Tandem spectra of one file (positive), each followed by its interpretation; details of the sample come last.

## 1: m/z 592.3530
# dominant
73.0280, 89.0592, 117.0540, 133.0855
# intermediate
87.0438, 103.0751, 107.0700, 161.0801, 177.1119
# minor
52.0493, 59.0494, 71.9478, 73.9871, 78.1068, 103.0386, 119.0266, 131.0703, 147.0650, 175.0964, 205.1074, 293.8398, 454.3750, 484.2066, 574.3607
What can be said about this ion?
C25H54NO14+; most likely C25H50O14 as [M+NH4]+. No structure assigned. Likely class: Carboxylic acids and derivatives. RT = 4.6 min.
Assigned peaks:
177.1119 C8H17O4+
175.0964 C8H15O4+
161.0801 C7H13O4+
147.0650 C6H11O4+
133.0855 C6H13O3+
131.0703 C6H11O3+
117.0540 C5H9O3+
107.0700 C4H11O3+
103.0751 C5H11O2+
89.0592 C4H9O2+
87.0438 C4H7O2+
73.0280 C3H5O2+
59.0494 C3H7O+
Candidates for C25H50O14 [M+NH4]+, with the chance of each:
0.19 O=COCCOCCOCCOCCOCCOCCOCCOCCOCCOCCOCCOCCO (in silico)
0.05 COC(=O)COCCOCCOCCOCCOCCOCCOCCOCCOCCOCCOCCO
0.04 O=C(O)CCOCCOCCOCCOCCOCCOCCOCCOCCOCCOCCOCCO
0.72 none of these

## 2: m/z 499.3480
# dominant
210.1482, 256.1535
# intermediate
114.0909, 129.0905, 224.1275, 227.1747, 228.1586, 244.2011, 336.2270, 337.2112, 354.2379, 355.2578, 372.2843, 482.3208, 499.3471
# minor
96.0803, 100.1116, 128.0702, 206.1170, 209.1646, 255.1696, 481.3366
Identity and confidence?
C25H47N4O6+; most likely C25H46N4O6 as [M+H]+. No structure assigned. Likely class: Fatty Acyls. RT = 4.7 min.
Assigned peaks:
499.3471 precursor
482.3208 C25H44N3O6+ (NH3 lost)
481.3366 C25H45N4O5+ (H2O lost)
372.2843 C19H38N3O4+
355.2578 C19H35N2O4+
354.2379 C18H32N3O4+
337.2112 C18H29N2O4+
336.2270 C18H30N3O3+
256.1535 C13H22NO4+
255.1696 C13H23N2O3+
244.2011 C12H26N3O2+
228.1586 C12H22NO3+
227.1747 C12H23N2O2+
224.1275 C12H18NO3+
210.1482 C12H20NO2+
209.1646 C12H21N2O+
206.1170 C12H16NO2+
129.0905 C7H13O2+
128.0702 C6H10NO2+
114.0909 C6H12NO+
96.0803 C6H10N+

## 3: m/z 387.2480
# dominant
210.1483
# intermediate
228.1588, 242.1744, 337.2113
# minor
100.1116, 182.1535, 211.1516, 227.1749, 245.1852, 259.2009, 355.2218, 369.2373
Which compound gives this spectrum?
C19H35N2O6+; most likely C19H34N2O6 as [M+H]+. No structure assigned. RT = 4.7 min.
Assigned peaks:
369.2373 C19H33N2O5+ (H2O lost)
355.2218 C18H31N2O5+ (CH4O lost)
337.2113 C18H29N2O4+ (CH6O2 lost)
259.2009 C13H27N2O3+
245.1852 C12H25N2O3+
242.1744 C13H24NO3+
228.1588 C12H22NO3+
227.1749 C12H23N2O2+
210.1483 C12H20NO2+
100.1116 C6H14N+

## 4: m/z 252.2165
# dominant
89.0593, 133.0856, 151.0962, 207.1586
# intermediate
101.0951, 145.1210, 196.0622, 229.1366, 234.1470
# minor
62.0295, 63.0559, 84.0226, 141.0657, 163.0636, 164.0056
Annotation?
C12H30NO4+; most likely C12H26O4 as [M+NH4]+. No structure assigned. RT = 4.8 min.
Assigned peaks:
207.1586 C10H23O4+ (C2H7N lost)
151.0962 C6H15O4+
133.0856 C6H13O3+
101.0951 C6H13O+
89.0593 C4H9O2+

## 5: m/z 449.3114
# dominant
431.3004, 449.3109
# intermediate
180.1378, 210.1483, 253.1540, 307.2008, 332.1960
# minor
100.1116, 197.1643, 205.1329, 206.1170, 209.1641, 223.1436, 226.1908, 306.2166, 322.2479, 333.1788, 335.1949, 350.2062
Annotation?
Ion formula C24H41N4O4+; adduct and structure open. RT = 4.8 min.
Assigned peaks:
449.3109 precursor
431.3004 C24H39N4O3+ (H2O lost)
350.2062 C18H28N3O4+ (C6H13N lost)
335.1949 C18H27N2O4+
332.1960 C18H26N3O3+
307.2008 C17H27N2O3+
306.2166 C17H28N3O2+
253.1540 C13H21N2O3+
223.1436 C12H19N2O2+
210.1483 C12H20NO2+
206.1170 C12H16NO2+
205.1329 C12H17N2O+
197.1643 C11H21N2O+
180.1378 C11H18NO+
100.1116 C6H14N+

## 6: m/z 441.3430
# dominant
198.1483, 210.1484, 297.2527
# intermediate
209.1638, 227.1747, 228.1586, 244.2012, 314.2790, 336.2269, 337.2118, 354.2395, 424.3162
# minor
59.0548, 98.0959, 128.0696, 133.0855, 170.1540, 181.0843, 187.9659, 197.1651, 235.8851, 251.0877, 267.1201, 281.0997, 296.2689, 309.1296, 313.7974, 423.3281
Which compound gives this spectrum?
C23H45N4O4+; most likely C23H44N4O4 as [M+H]+. No structure assigned. RT = 5.2 min.
Assigned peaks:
424.3162 C23H42N3O4+ (NH3 lost)
314.2790 C17H36N3O2+
297.2527 C17H33N2O2+
244.2012 C12H26N3O2+
228.1586 C12H22NO3+
227.1747 C12H23N2O2+
210.1484 C12H20NO2+
209.1638 C12H21N2O+
198.1483 C11H20NO2+
197.1651 C11H21N2O+
170.1540 C10H20NO+
128.0696 C6H10NO2+
98.0959 C6H12N+

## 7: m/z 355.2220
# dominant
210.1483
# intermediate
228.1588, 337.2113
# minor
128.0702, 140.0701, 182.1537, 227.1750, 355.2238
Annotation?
C18H31N2O5+; most likely C18H30N2O5 as [M+H]+. No structure assigned. RT = 5.2 min.
Assigned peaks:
355.2238 precursor
337.2113 C18H29N2O4+ (H2O lost)
228.1588 C12H22NO3+
227.1750 C12H23N2O2+
210.1483 C12H20NO2+
182.1537 C11H20NO+
128.0702 C6H10NO2+

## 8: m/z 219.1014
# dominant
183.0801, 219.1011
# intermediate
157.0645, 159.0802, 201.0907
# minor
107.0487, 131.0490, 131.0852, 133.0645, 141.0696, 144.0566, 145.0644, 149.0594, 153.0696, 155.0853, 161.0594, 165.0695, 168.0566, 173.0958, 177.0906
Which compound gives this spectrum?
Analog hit: 8-hydroxy-3-(4-oxopentyl)-3,4-dihydroisochromen-1-one | CC(=O)CCCC1Cc2cccc(O)c2C(=O)O1 | [M+H-H2O]+ | delta -12.0000 | -C. Ion formula C13H15O3+. The formula is firmer than the structure. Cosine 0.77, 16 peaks. RT = 5.2 min.
Assigned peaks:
219.1011 precursor
201.0907 C13H13O2+ (H2O lost)
183.0801 C13H11O+ (2 H2O lost)
177.0906 C11H13O2+ (C2H2O lost)
173.0958 C12H13O+ (CH2O2 lost)
165.0695 C13H9+ (3 H2O lost)
161.0594 C10H9O2+ (C3H6O lost)
159.0802 C11H11O+ (C2H4O2 lost)
157.0645 C11H9O+ (C2H6O2 lost)
155.0853 C12H11+ (CH2O2 + H2O lost)
153.0696 C12H9+ (CH6O3 lost)
149.0594 C9H9O2+ (C4H6O lost)
145.0644 C10H9O+ (C3H6O2 lost)
144.0566 C10H8O+•
133.0645 C9H9O+ (C4H6O2 lost)
131.0852 C10H11+ (C3H4O3 lost)
131.0490 C9H7O+ (C4H8O2 lost)
107.0487 C7H7O+

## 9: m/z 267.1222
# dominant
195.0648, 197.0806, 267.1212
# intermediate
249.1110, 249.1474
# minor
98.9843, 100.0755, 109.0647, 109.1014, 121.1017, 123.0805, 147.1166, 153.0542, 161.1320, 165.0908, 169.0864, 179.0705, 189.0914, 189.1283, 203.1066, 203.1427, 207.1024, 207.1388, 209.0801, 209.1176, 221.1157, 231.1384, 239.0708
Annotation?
Ion formula C14H19O5+; adduct and structure open. RT = 5.3 min.
Assigned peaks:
267.1212 precursor
249.1110 C14H17O4+ (H2O lost)
221.1157 C13H17O3+ (CH2O2 lost)
209.0801 C11H13O4+ (C3H6O lost)
203.1066 C13H15O2+ (CH2O2 + H2O lost)
197.0806 C10H13O4+ (C4H6O lost)
195.0648 C10H11O4+ (C4H8O lost)
179.0705 C10H11O3+ (C4H8O2 lost)
165.0908 C10H13O2+
161.1320 C12H17+
153.0542 C8H9O3+
147.1166 C11H15+
123.0805 C8H11O+
121.1017 C9H13+
109.1014 C8H13+
109.0647 C7H9O+

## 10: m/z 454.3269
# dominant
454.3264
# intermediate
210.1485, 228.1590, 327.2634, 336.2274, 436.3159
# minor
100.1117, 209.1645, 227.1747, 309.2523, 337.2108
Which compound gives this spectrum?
C24H44N3O5+; most likely C24H43N3O5 as [M+H]+. No structure assigned. RT = 5.3 min.
Assigned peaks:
454.3264 precursor
436.3159 C24H42N3O4+ (H2O lost)
337.2108 C18H29N2O4+
336.2274 C18H30N3O3+
327.2634 C18H35N2O3+
228.1590 C12H22NO3+
227.1747 C12H23N2O2+
210.1485 C12H20NO2+
209.1645 C12H21N2O+
100.1117 C6H14N+

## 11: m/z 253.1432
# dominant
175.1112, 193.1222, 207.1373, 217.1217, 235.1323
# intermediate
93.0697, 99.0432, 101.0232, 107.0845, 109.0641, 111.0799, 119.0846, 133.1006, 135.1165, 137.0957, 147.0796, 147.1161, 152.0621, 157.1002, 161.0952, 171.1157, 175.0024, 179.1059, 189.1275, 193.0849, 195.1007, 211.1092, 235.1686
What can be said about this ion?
C14H21O4+; most likely C14H20O4 as [M+H]+. No structure assigned. RT = 5.4 min.
Assigned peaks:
235.1323 C14H19O3+ (H2O lost)
217.1217 C14H17O2+ (2 H2O lost)
207.1373 C13H19O2+ (CH2O2 lost)
195.1007 C11H15O3+ (C3H6O lost)
193.1222 C12H17O2+ (C2H4O2 lost)
193.0849 C11H13O3+ (C3H8O lost)
189.1275 C13H17O+ (CH2O2 + H2O lost)
179.1059 C11H15O2+ (C3H6O2 lost)
175.1112 C12H15O+ (C2H6O3 lost)
171.1157 C13H15+ (CH6O4 lost)
161.0952 C11H13O+ (C3H8O3 lost)
157.1002 C12H13+ (C2H8O4 lost)
152.0621 C12H8+•
147.1161 C11H15+
147.0796 C10H11O+
137.0957 C9H13O+
135.1165 C10H15+
133.1006 C10H13+
119.0846 C9H11+
111.0799 C7H11O+
109.0641 C7H9O+
107.0845 C8H11+
101.0232 C4H5O3+
99.0432 C5H7O2+
93.0697 C7H9+

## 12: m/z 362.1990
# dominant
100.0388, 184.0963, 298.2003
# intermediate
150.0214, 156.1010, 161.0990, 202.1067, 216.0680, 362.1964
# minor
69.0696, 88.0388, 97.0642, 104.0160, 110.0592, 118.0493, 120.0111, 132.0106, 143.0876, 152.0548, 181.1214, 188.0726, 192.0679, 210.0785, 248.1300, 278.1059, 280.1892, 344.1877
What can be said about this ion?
Tentative composition C17H32NO5S+. RT = 5.5 min.
Assigned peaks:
362.1964 precursor
344.1877 C17H30NO4S+ (H2O lost)
298.2003 C16H28NO4+ (CH4OS lost)
280.1892 C16H26NO3+ (CH6O2S lost)
248.1300 C11H22NO3S+
216.0680 C9H14NO3S+
210.0785 C7H16NO4S+
202.1067 C9H16NO4+
192.0679 C7H14NO3S+
184.0963 C9H14NO3+
161.0990 C8H17OS+
156.1010 C8H14NO2+
150.0214 C4H8NO3S+
132.0106 C4H6NO2S+
120.0111 C3H6NO2S+
118.0493 C4H8NO3+
104.0160 C3H6NOS+
100.0388 C4H6NO2+
97.0642 C6H9O+
88.0388 C3H6NO2+
69.0696 C5H9+

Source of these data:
Source given for the study: environmental samples
Acquired on: LTQ Orbitrap Elite
Study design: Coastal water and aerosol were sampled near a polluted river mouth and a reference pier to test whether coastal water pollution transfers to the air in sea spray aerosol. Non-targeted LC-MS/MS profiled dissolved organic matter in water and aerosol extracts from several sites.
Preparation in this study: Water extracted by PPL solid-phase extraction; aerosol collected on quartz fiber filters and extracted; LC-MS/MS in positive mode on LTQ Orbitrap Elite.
Run details: latitude and longitude as deposited: 32.54 N, 117.12 W; material: aerosol; setting: coastal air; site: Border Field; method: LC-MS/MS positive mode, LTQ Orbitrap Elite
Title: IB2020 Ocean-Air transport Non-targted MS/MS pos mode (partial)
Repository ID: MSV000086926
